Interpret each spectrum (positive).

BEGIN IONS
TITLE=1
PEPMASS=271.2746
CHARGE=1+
255.2516 3
254.2482 12 C16H32NO+ (loss of NH3)
242.2372 2
241.2357 16
240.2320 100 C15H30NO+ (loss of CH5N)
183.1729 3
END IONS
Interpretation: Likely formula C16H34N2O ([M+H]+, ion C16H35N2O+). Elutes at 5.2 min.
Structure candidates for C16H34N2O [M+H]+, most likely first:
- N-[3-(methylamino)propyl]dodecanamide, CCCCCCCCCCCC(=O)NCCCNC: 0.30
- N-(3-aminopropyl)-N-methyldodecanamide, CCCCCCCCCCCC(=O)N(C)CCCN: 0.07
- something else: 0.63

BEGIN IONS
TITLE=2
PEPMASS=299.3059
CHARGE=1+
283.2876 2
282.2787 11 C18H36NO+ (loss of NH3)
269.2677 23
268.2636 100 C17H34NO+ (loss of CH5N)
240.2310 8 C15H30NO+ (loss of C3H9N)
211.2021 5
211.1453 3
END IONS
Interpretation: Likely formula C18H38N2O ([M+H]+, ion C18H39N2O+). Elutes at 5.9 min.
Structure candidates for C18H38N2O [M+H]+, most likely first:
- N-[3-(methylamino)propyl]tetradecanamide, CCCCCCCCCCCCCC(=O)NCCCNC: 0.50
- something else: 0.50

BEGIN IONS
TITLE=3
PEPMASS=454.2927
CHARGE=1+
451.2328 13
438.2436 10
429.4739 9
399.1784 16
395.1654 9
394.1654 12
391.1681 16
390.2299 12
373.1586 17
359.1607 12
353.2481 10
340.1564 8
338.1017 20
320.1601 10
315.2780 17
314.2784 35
313.2724 100 C19H37O3+ (loss of C2H8NO4P)
312.9694 14
309.1902 12
285.1739 12
282.2719 13
279.1759 8
269.1687 13
231.1843 10
219.1151 18 C10H20O3P+
205.1717 10
203.1595 18
186.9427 15
END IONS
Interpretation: [M+H]+ of LPE 16:0, C21H44NO7P (rule-based lipid annotation). Elutes at 6.5 min.

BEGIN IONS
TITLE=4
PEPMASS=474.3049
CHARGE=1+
457.2776 2
439.2629 4
421.2546 3
414.1487 4
413.1487 25
357.1917 5 C18H29O7+ (loss of C6H15NO)
340.1809 3
339.1783 13
331.0694 4
329.2314 3
322.1732 3
321.1709 6
312.2313 3
311.2196 3
303.1114 7
293.1781 4
285.1015 6
257.1154 2
248.1187 9
239.0904 3
230.1455 7
229.1437 42 C12H21O4+
221.0829 5
212.1370 9
211.1331 100 C12H19O3+
207.0768 4
193.1212 15 C12H17O2+
175.1130 3
END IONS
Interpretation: Likely formula C24H40O8 ([M+NH4]+, ion C24H44NO8+). Elutes at 6.8 min.

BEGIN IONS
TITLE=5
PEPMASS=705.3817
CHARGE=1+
705.3812 100 precursor
703.5609 4
698.9061 3
645.4327 3
626.3203 12
625.3177 4
609.1194 3
603.0146 3
589.4801 3
563.4978 3
524.2691 4 C36H34N3O+ (loss of C5H13F2N5)
519.2497 4
473.2518 3 C29H31F2N4+
471.2242 3
441.2198 5
395.3283 5
378.2963 3
377.3140 6
374.9763 3
374.3272 3
339.2965 3 C16H35N8+
318.2010 3 C20H26F2N+
310.2773 4
309.2762 5
297.2747 4 C15H33N6+
288.1961 3
243.1726 3
197.1137 4
END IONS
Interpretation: Formula C41H46F2N8O ([M+H]+), rings plus double bonds: 22. No structure assigned. Elutes at 7.7 min.

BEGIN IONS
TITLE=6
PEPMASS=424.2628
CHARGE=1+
401.2284 3
399.0815 3
391.1997 3
373.1793 2
332.0632 3
330.1901 6
329.1913 19 C24H25O+ (loss of C6H9N)
326.2108 2
302.1560 5
301.1567 18
252.1483 12
251.2073 2
251.1432 100 C18H19O+ (loss of C12H15N)
232.1107 3
226.1316 3
225.1313 8
223.1114 26 C16H15O+
219.1026 2
216.0801 4
195.1005 2
194.1043 2
194.0689 4
193.0764 7
192.1054 3
184.0678 3
END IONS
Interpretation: Likely formula C30H30O ([M+NH4]+, ion C30H34NO+). Elutes at 8.1 min.
Structure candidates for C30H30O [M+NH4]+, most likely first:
- 2,4,6-tris(1-phenylethyl)phenol, CC(c1ccccc1)c1cc(C(C)c2ccccc2)c(O)c(C(C)c2ccccc2)c1: 0.29
- 2,3,6-tris(1-phenylethyl)phenol, CC(c1ccccc1)c1ccc(C(C)c2ccccc2)c(C(C)c2ccccc2)c1O: 0.08
- 2,4,5-tris(1-phenylethyl)phenol, CC(c1ccccc1)c1cc(C(C)c2ccccc2)c(C(C)c2ccccc2)cc1O: 0.07
- something else: 0.56

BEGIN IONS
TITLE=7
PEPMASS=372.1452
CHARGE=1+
372.1448 50 precursor
369.4242 3
341.0178 3
318.0810 6
317.0811 15
316.0829 100 C17H18NOS2+ (loss of C4H8)
313.1936 4
303.1217 4
269.0892 4
262.0315 4
262.0085 6
261.0247 5
260.0195 32 C13H10NOS2+ (loss of C8H16)
245.2240 4
237.1288 5
230.0131 3
192.1465 3
191.1434 14 C13H19O+ (loss of C8H7NS2)
185.1347 5 C11H21S+ (loss of C10H5NOS)
END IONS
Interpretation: Likely formula C21H25NOS2 ([M+H]+, ion C21H26NOS2+). Elutes at 8.3 min.
Structure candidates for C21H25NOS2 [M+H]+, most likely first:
- CC(C)(C)c1cc(Sc2nc3ccccc3s2)cc(C(C)(C)C)c1O (in silico): 0.19
- CC(C)(C)c1cc(Sc2nc3ccccc3s2)c(O)c(C(C)(C)C)c1 (in silico): 0.04
- something else: 0.77

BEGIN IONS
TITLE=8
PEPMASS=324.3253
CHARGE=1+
324.3258 10 precursor
243.2507 19
242.2478 100 C15H32NO+ (loss of C6H10)
END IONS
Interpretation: Likely formula C21H41NO ([M+H]+, ion C21H42NO+). Elutes at 8.8 min.
Structure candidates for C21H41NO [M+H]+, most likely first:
- CCCCCCCCCCCCCCC(=O)NC1CCCCC1 (in silico): 0.10
- something else: 0.90

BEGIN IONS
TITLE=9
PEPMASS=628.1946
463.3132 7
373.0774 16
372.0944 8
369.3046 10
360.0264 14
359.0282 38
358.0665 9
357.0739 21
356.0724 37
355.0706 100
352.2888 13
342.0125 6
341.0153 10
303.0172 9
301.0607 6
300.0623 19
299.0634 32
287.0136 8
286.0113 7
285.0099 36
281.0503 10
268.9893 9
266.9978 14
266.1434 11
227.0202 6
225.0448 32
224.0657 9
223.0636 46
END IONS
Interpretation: Unassigned. Elutes at 9.1 min.

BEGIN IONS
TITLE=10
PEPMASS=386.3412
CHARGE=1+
386.3405 100 precursor
306.2746 1
305.2646 3
304.2646 18 C20H34NO+ (loss of C6H10)
287.2372 1
259.2424 1 C19H31+ (loss of C7H13NO)
203.1758 1
189.1690 1
177.1611 1
END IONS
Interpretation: Likely formula C26H43NO ([M+H]+, ion C26H44NO+). Elutes at 9.1 min.
Structure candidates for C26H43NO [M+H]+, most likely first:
- CC1CCC2C(CCC3C2CCC2(C)C(C(=O)NC4CCCCC4)CCC32)C1: 0.05
- CCC1(C)CC=C2C(CCC3C(C)(C(=O)NC4CCCCC4)CCCC23C)C1 (in silico): 0.05
- C=C1CCC2C(CC)(CCC3C(C)(C(=O)NC4CCCCC4)CCCC23C)C1: 0.03
- something else: 0.87

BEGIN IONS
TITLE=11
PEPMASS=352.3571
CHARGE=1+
352.3571 17 precursor
271.2815 21
270.2793 100 C17H36NO+ (loss of C6H10)
199.9679 3
END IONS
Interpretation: Likely formula C23H45NO ([M+H]+, ion C23H46NO+). Elutes at 9.3 min.
Structure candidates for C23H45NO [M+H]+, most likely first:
- N-cyclohexylheptadecanamide, CCCCCCCCCCCCCCCCC(=O)NC1CCCCC1: 0.25
- CCCCCCCCCCCCCCCC(=O)N(C)C1CCCCC1 (in silico): 0.04
- something else: 0.71

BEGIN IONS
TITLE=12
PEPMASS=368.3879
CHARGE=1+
368.3877 100 precursor
366.3715 2
313.3319 2
312.3256 13 C20H42NO+ (loss of C4H8)
285.2973 2
284.2953 4 C18H38NO+ (loss of C6H12)
257.2640 1
256.2597 2
END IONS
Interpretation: Likely formula C24H49NO ([M+H]+, ion C24H50NO+). Class: Fatty Acyls. Elutes at 10.2 min.

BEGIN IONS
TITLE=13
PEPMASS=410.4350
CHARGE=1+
408.4222 6
373.1818 2
329.3524 2
327.3484 6
326.3456 12
302.3094 2
286.3019 4
285.3014 26
284.2950 100 C18H38NO+ (loss of C9H18)
256.2618 6
238.2475 2
206.0988 5
END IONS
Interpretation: Likely formula C27H55NO ([M+H]+, ion C27H56NO+). Class: Fatty Acyls. Elutes at 10.5 min.
Structure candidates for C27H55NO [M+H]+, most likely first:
- N-nonyloctadecanamide, CCCCCCCCCCCCCCCCCC(=O)NCCCCCCCCC: 0.13
- N-(7-methyloctyl)octadecanamide, CCCCCCCCCCCCCCCCCC(=O)NCCCCCCC(C)C: 0.04
- something else: 0.83

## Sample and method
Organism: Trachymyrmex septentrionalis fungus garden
Acquired on: maXis
Study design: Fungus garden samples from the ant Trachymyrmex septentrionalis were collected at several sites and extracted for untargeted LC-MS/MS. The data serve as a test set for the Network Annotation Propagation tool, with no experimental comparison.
Method: C18 reversed phase, ESI, maXis Q-TOF
Material: fungus garden
Extract: dichloromethane/methanol
Data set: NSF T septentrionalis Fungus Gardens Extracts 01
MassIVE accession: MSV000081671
